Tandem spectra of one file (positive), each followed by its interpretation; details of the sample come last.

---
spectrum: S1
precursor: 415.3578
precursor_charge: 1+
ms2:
  71.0859: 2
  85.1015: 2
  95.0858: 3
  123.0426: 2
  123.0807: 7  # C8H11O+
  135.0806: 3
  149.0966: 3
  151.0756: 100  # C9H11O2+
  159.0812: 2
  165.0913: 4
  177.0917: 32  # C11H13O2+
  187.1117: 2
  191.1069: 19  # C12H15O2+
  205.1221: 15  # C13H17O2+
  219.1377: 3
Annotation: Best ion formula, uncertain: C28H47O2+. Estimated probability 0.87. Eluted at 15.5 min.

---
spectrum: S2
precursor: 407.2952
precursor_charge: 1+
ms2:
  71.0496: 10  # C4H7O+
  79.0546: 31  # C6H7+
  81.0702: 41  # C6H9+
  85.0649: 15  # C5H9O+
  91.0544: 31  # C7H7+
  93.0702: 60  # C7H9+
  95.0857: 53  # C7H11+
  105.0700: 67  # C8H9+
  107.0856: 70  # C8H11+
  109.1013: 43  # C8H13+
  111.0806: 33  # C7H11O+
  117.0704: 25  # C9H9+
  119.0857: 100  # C9H11+
  121.1011: 44  # C9H13+
  123.0808: 33  # C8H11O+
  123.1171: 11  # C9H15+
  129.0701: 12  # C10H9+
  131.0856: 53  # C10H11+
  133.1011: 53  # C10H13+
  135.1169: 31  # C10H15+
  142.0779: 11  # C11H10+•
  143.0859: 55  # C11H11+
  145.1014: 90  # C11H13+
  147.1170: 13  # C11H15+
  149.0961: 10  # C10H13O+
  156.0938: 11  # C12H12+•
  157.1015: 71  # C12H13+
  159.1169: 34  # C12H15+
  169.1017: 37  # C13H13+
  171.1173: 32  # C13H15+
  173.1330: 29  # C13H17+
  175.1121: 13  # C12H15O+
  175.1479: 21  # C13H19+
  183.1170: 31  # C14H15+
  189.1269: 10  # C13H17O+
  209.1331: 12  # C16H17+
Annotation: Best ion formula, uncertain: C28H39O2+. Estimated probability 0.77. Eluted at 14.4 min.

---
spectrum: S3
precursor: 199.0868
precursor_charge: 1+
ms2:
  74.0967: 4
  130.0652: 32  # C9H8N+ loss of C3H3NO
  157.0763: 100  # C10H9N2+ loss of C2H2O
  158.0603: 16  # C10H8NO+ loss of C2H3N
  199.0869: 21  # precursor
Annotation: Composition C12H11N2O+; not identified further. Estimated probability 0.99. Eluted at 15.1 min.
Possible structures for C12H10N2O [M+H]+ (probability): 34% Pimprinine, Cc1ncc(-c2c[nH]c3ccccc23)o1; 66% something else

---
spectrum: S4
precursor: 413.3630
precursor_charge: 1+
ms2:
  71.0859: 22  # C5H11+
  79.0545: 11  # C6H7+
  81.0700: 28  # C6H9+
  83.0858: 44  # C6H11+
  85.1013: 17  # C6H13+
  93.0701: 14  # C7H9+
  95.0857: 27  # C7H11+
  97.0650: 12  # C6H9O+
  97.1015: 38  # C7H13+
  107.0856: 13  # C8H11+
  109.1015: 20  # C8H13+
  111.0806: 5  # C7H11O+
  111.1170: 13  # C8H15+
  121.1013: 17  # C9H13+
  123.0419: 3
  123.1169: 6  # C9H15+
  125.0964: 13  # C8H13O+
  125.1328: 3  # C9H17+
  135.1170: 18  # C10H15+
  137.1325: 3  # C10H17+
  139.1120: 13  # C9H15O+
  143.1072: 3
  149.1323: 11  # C11H17+
  153.1279: 5  # C10H17O+
  163.1486: 6  # C12H19+
  177.1629: 3
  180.9420: 3
  187.1131: 3
  191.1799: 5  # C14H23+
  195.1753: 3  # C13H23O+
  201.0408: 4
  237.2241: 3
  303.3035: 5
  321.3160: 22  # C22H41O+ loss of C3H8O3
  395.3524: 24  # C25H47O3+ loss of H2O
  413.3676: 100  # precursor
Annotation: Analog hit: MG 18:1 | [M+H]+ | delta +56.0626 | +C4H8. Likely C25H48O4, observed as [M+H]+. Suggests C4H8 more (longer chain). The scaffold is a hypothesis. Eluted at 14.2 min.

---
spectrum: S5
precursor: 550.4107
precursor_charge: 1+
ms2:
  71.0859: 8  # C5H11+
  79.0545: 10  # C6H7+
  80.0497: 8  # C5H6N+
  81.0702: 13  # C6H9+
  82.0291: 4  # C4H4NO+
  83.0855: 3
  84.0446: 8  # C4H6NO+
  85.1015: 4
  91.0544: 7  # C7H7+
  93.0700: 8  # C7H9+
  94.0654: 4  # C6H8N+
  95.0488: 2
  95.0855: 9  # C7H11+
  96.0444: 4
  97.0650: 3
  105.0698: 8  # C8H9+
  107.0857: 8  # C8H11+
  108.0808: 3
  109.1012: 11  # C8H13+
  110.0604: 3
  118.0658: 3
  121.1010: 3
  130.0653: 7  # C9H8N+
  132.0805: 3
  134.0600: 14  # C8H8NO+
  148.0757: 7  # C9H10NO+
  173.1177: 3
  252.1599: 4
  270.1700: 4
  298.2533: 7  # C21H32N+
  298.3466: 44  # C20H44N+
  316.2637: 24  # C21H34NO+
  484.3785: 3
  502.3895: 48  # C31H52NO4+ loss of CH4O2
  532.4002: 100  # C32H54NO5+ loss of H2O
  550.4112: 36  # precursor
Annotation: Level 4: C32H55NO6 | [M+H]+. Eluted at 14.2 min.

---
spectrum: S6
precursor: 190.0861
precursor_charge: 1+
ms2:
  79.0545: 2
  80.0497: 4  # C5H6N+
  81.0337: 3
  83.0495: 2
  84.0446: 3
  91.0543: 3
  94.0653: 3
  103.0544: 4
  105.0698: 3
  106.0652: 3
  109.0287: 4  # C6H5O2+ loss of C5H7N
  117.0576: 5
  118.0653: 24  # C8H8N+ loss of C3H4O2
  120.0810: 18  # C8H10N+ loss of C3H2O2
  122.0601: 3
  130.0653: 16  # C9H8N+ loss of C2H4O2
  133.0524: 10
  136.0760: 5  # C8H10NO+ loss of C3H2O
  146.0275: 3
  146.0602: 57  # C9H8NO+ loss of C2H4O
  146.0966: 10  # C10H12N+ loss of CO2
  147.0680: 66  # C9H9NO+•
  148.0759: 100  # C9H10NO+ loss of C2H2O
  150.0551: 3
  158.9969: 6
  164.0705: 13  # C9H10NO2+ loss of C2H2
  164.1069: 5
  174.0548: 7  # C10H8NO2+ loss of CH4
  174.0917: 4
  174.1134: 2
Annotation: Composition C11H12NO2+; not identified further. Estimated probability 1.00. Eluted at 15.9 min.

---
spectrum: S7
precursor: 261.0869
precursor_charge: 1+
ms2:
  130.0653: 61  # C9H8N+
  132.0445: 13  # C8H6NO+
  146.0602: 10  # C9H8NO+
  157.0763: 20  # C10H9N2+
  158.0603: 100  # C10H8NO+
  173.0710: 9  # C10H9N2O+ loss of C3H4O3
  174.0550: 3
  175.0866: 9  # C10H11N2O+ loss of C3H2O3
  201.0661: 4
  202.0506: 3
  243.0768: 4
  261.0867: 2  # precursor
Annotation: Composition C13H13N2O4+; not identified further. Estimated probability 0.99. Eluted at 14.2 min.

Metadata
Organism: Solanum lycopersicum
MS platform: Q Exactive
Run details: extract: methanol-water (1:1); method: Scherzo column, positive ESI, Q Exactive; material: Skin
Title: Tomato Endophyte Positive Mode
Accession: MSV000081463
